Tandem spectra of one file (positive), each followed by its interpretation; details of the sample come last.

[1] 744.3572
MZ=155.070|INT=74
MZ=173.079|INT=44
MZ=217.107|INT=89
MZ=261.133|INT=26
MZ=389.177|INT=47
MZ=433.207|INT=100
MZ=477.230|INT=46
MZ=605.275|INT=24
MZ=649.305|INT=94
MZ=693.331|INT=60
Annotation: Not annotated. Retention 20 s.

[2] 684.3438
MZ=155.070|INT=11 (C8H11O3+)
MZ=173.081|INT=8 (C8H13O4+)
MZ=217.107|INT=16 (C10H17O5+)
MZ=389.181|INT=12 (C18H29O9+)
MZ=433.205|INT=55 (C20H33O10+)
MZ=561.251|INT=8
MZ=605.279|INT=9 (C28H45O14+)
MZ=649.304|INT=62 (C30H49O15+)
MZ=667.311|INT=23
MZ=684.343|INT=100 (C30H54NO16+ precursor)
Annotation: C30H54NO16+; most likely C30H50O16 as [M+NH4]+. No structure assigned. Class: Carboxylic acids and derivatives. Estimated probability 0.96. Retention 19 s.
Ranked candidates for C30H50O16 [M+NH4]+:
  O=C(O)CCCCC(=O)OCCOCCOC(=O)CCCCC(=O)OCCOCCOC(=O)CCCCC(=O)OCCOCCO (in silico), p=0.20
  other, p=0.80

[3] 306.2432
MZ=133.106|INT=1
MZ=161.129|INT=1
MZ=175.146|INT=1
MZ=203.142|INT=15 (C14H19O+)
MZ=219.174|INT=100 (C15H23O+)
MZ=306.244|INT=20 (C19H32NO2+ precursor)
Annotation: Ion formula C19H32NO2+; adduct and structure open. Estimated probability 0.99. Retention 70 s.

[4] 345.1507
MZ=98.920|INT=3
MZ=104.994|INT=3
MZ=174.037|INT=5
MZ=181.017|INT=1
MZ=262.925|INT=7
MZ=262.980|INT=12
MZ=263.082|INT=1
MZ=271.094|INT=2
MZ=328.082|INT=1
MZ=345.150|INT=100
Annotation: No confident match or formula. Retention 21 s.

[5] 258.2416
MZ=57.074|INT=2
MZ=62.064|INT=1
MZ=72.046|INT=2
MZ=199.075|INT=1
MZ=212.239|INT=7
MZ=230.248|INT=66 (C14H32NO+)
MZ=230.279|INT=1
MZ=240.233|INT=27 (C15H30NO+)
MZ=241.214|INT=1
MZ=258.244|INT=100 (C15H32NO2+ precursor)
Annotation: C15H32NO2+; most likely C15H31NO2 as [M+H]+. No structure assigned. Estimated probability 0.93. Retention 75 s.

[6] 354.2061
MZ=91.054|INT=12 (C7H7+)
MZ=119.086|INT=94 (C9H11+)
MZ=145.102|INT=10 (C11H13+)
MZ=175.077|INT=10 (C11H11O2+)
MZ=201.095|INT=10
MZ=273.168|INT=7
MZ=291.172|INT=7
MZ=319.169|INT=71 (C22H23O2+)
MZ=337.180|INT=100 (C22H25O3+)
MZ=354.207|INT=39 (C22H28NO3+ precursor)
Annotation: Ion formula C22H28NO3+; adduct and structure open. Estimated probability 0.99. Retention 47 s.

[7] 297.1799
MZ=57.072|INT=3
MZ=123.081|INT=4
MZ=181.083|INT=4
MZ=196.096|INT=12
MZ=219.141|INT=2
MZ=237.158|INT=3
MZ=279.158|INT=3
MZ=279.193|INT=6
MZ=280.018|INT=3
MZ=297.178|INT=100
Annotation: Not annotated. Retention 29 s.

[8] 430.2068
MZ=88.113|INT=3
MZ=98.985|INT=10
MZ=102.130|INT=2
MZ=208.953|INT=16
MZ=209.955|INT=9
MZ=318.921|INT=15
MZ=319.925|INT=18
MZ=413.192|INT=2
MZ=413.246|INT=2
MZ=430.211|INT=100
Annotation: No annotation. Retention 45 s.

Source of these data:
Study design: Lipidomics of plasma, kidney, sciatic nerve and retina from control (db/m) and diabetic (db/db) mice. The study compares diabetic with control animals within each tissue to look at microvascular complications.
Run type: pooled QC
Title: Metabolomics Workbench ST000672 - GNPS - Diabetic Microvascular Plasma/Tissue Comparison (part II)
